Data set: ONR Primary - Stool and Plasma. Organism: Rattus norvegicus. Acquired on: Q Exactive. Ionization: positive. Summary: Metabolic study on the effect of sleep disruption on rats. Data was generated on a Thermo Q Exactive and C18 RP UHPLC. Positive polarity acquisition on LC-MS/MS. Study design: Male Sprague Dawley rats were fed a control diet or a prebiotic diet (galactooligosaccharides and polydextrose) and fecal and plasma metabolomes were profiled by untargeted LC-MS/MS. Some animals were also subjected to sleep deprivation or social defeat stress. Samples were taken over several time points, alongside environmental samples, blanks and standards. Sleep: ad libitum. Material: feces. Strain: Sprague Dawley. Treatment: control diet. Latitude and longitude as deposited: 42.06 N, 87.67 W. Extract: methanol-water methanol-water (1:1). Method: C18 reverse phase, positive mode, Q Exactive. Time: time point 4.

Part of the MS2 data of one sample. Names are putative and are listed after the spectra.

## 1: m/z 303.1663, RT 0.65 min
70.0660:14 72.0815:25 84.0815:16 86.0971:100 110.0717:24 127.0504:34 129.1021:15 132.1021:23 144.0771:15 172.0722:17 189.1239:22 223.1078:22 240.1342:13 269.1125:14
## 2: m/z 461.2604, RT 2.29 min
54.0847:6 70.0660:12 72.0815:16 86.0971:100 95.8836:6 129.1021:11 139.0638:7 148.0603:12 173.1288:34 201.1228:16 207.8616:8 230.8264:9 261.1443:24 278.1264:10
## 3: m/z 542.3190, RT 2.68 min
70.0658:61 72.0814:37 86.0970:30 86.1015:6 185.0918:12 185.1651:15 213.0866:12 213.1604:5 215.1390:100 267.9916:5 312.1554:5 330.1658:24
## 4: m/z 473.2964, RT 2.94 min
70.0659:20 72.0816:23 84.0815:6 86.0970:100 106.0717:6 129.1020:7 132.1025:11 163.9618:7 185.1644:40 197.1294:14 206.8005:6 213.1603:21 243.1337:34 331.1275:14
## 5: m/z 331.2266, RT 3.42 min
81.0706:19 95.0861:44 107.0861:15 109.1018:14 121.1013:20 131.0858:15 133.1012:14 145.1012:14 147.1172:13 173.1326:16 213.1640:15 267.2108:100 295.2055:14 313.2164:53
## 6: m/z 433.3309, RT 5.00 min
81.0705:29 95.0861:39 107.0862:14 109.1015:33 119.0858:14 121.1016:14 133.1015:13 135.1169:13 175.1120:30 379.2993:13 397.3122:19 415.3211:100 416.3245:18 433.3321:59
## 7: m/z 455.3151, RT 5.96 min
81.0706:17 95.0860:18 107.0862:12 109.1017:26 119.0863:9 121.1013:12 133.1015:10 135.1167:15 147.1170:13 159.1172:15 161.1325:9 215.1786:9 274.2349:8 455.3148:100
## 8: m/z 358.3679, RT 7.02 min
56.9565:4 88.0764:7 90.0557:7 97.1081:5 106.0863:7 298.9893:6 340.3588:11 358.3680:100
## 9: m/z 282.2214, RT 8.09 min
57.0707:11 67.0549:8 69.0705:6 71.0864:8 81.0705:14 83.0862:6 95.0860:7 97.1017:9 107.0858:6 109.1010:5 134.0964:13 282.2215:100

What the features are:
1 (303.1663): Ion C12H23N4O5+, likely [M+H]+ of C12H22N4O5; structure open.
Assigned peaks: 70.0660 = C4H8N+; 72.0815 = C4H10N+; 84.0815 = C5H10N+; 86.0971 = C5H12N+; 110.0717 = C5H8N3+; 127.0504 = C5H7N2O2+; 129.1021 = C6H13N2O+; 132.1021 = C6H14NO2+; 144.0771 = C5H10N3O2+; 172.0722 = C6H10N3O3+; 189.1239 = C8H17N2O3+; 223.1078 = C11H15N2O3+ (loss of CH8N2O2); 240.1342 = C11H18N3O3+ (loss of CH5NO2)
Chance of each structure for C12H22N4O5 [M+H]+: Asn-Gly-Ile, CCC(C)C(NC(=O)CNC(=O)C(N)CC(N)=O)C(=O)O (0.11); Asn-Gly-Leu, CC(C)CC(NC(=O)CNC(=O)C(N)CC(N)=O)C(=O)O (0.06); none of these (0.83)
2 (461.2604): Ion C20H37N4O8+, likely [M+H]+ of C20H36N4O8; structure open.
Assigned peaks: 70.0660 = C4H8N+; 72.0815 = C4H10N+; 86.0971 = C5H12N+; 129.1021 = C6H13N2O+; 148.0603 = C5H10NO4+; 173.1288 = C8H17N2O2+; 201.1228 = C9H17N2O3+; 261.1443 = C11H21N2O5+
3 (542.3190): Ion C25H44N5O8+, likely [M+H]+ of C25H43N5O8; structure open.
Assigned peaks: 70.0658 = C4H8N+; 72.0814 = C4H10N+; 86.0970 = C5H12N+; 185.0918 = C8H13N2O3+; 185.1651 = C10H21N2O+; 213.0866 = C9H13N2O4+; 213.1604 = C11H21N2O2+; 215.1390 = C10H19N2O3+; 312.1554 = C14H22N3O5+; 330.1658 = C14H24N3O6+
Chance of each structure for C25H43N5O8 [M+H]+: CCC(C)C(NC(=O)C(N)C(C)C)C(=O)NC(CC(=O)O)C(=O)N1CCCC1C(=O)NC(C(=O)O)C(C)C (in silico) (0.06); CC(C)CC(NC(=O)C(N)C(C)C)C(=O)NC(CC(=O)O)C(=O)N1CCCC1C(=O)NC(C(=O)O)C(C)C (in silico) (0.04); none of these (0.90)
4 (473.2964): Ion C22H41N4O7+, likely [M+H]+ of C22H40N4O7; structure open.
Assigned peaks: 70.0659 = C4H8N+; 72.0816 = C4H10N+; 84.0815 = C5H10N+; 86.0970 = C5H12N+; 129.1020 = C6H13N2O+; 132.1025 = C6H14NO2+; 185.1644 = C10H21N2O+; 197.1294 = C10H17N2O2+; 213.1603 = C11H21N2O2+; 243.1337 = C11H19N2O4+
5 (331.2266): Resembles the [M+H-H2O]+ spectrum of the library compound (CC(C=CC(=O)O)C1CCC2C3CCC4CC(O)CCC4(C)C3CC(O)C12C, m/z 373.2737); the precursor differs by -C3H6. Ion formula C21H31O3+. The link is tentative.
Assigned peaks: 95.0861 = C7H11+; 107.0861 = C8H11+; 109.1018 = C8H13+; 121.1013 = C9H13+; 131.0858 = C10H11+; 133.1012 = C10H13+; 145.1012 = C11H13+; 147.1172 = C11H15+; 173.1326 = C13H17+; 213.1640 = C16H21+; 267.2108 = C20H27+ (loss of CH2O2 + H2O); 295.2055 = C21H27O+ (loss of 2 H2O); 313.2164 = C21H29O2+ (loss of H2O)
6 (433.3309): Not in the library, but it fragments like a known compound (CC(CCC(=O)O)C1CCC2C3CC(=O)C4CC(O)CCC4(C)C3CCC12C) offset by +42.0470 = +C3H6. So [M+H]+ of C27H44O4. Treat the relationship as a lead only.
Assigned peaks: 81.0705 = C6H9+; 95.0861 = C7H11+; 107.0862 = C8H11+; 109.1015 = C8H13+; 119.0858 = C9H11+; 121.1016 = C9H13+; 133.1015 = C10H13+; 135.1169 = C10H15+; 175.1120 = C12H15O+; 379.2993 = C27H39O+ (loss of 3 H2O); 397.3122 = C27H41O2+ (loss of 2 H2O); 415.3211 = C27H43O3+ (loss of H2O); 433.3321 = precursor
7 (455.3151): Composition C29H43O4+; not identified further.
Assigned peaks: 81.0706 = C6H9+; 95.0860 = C7H11+; 107.0862 = C8H11+; 109.1017 = C8H13+; 119.0863 = C9H11+; 121.1013 = C9H13+; 133.1015 = C10H13+; 135.1167 = C10H15+; 147.1170 = C11H15+; 159.1172 = C12H15+; 161.1325 = C12H17+; 455.3148 = precursor
8 (358.3679): Composition C22H48NO2+; not identified further.
Assigned peaks: 340.3588 = C22H46NO+ (loss of H2O); 358.3680 = precursor
9 (282.2214): Composition C20H28N+; not identified further.
Assigned peaks: 57.0707 = C4H9+; 67.0549 = C5H7+; 69.0705 = C5H9+; 71.0864 = C5H11+; 81.0705 = C6H9+; 83.0862 = C6H11+; 95.0860 = C7H11+; 97.1017 = C7H13+; 107.0858 = C8H11+; 109.1010 = C8H13+; 134.0964 = C9H12N+; 282.2215 = precursor
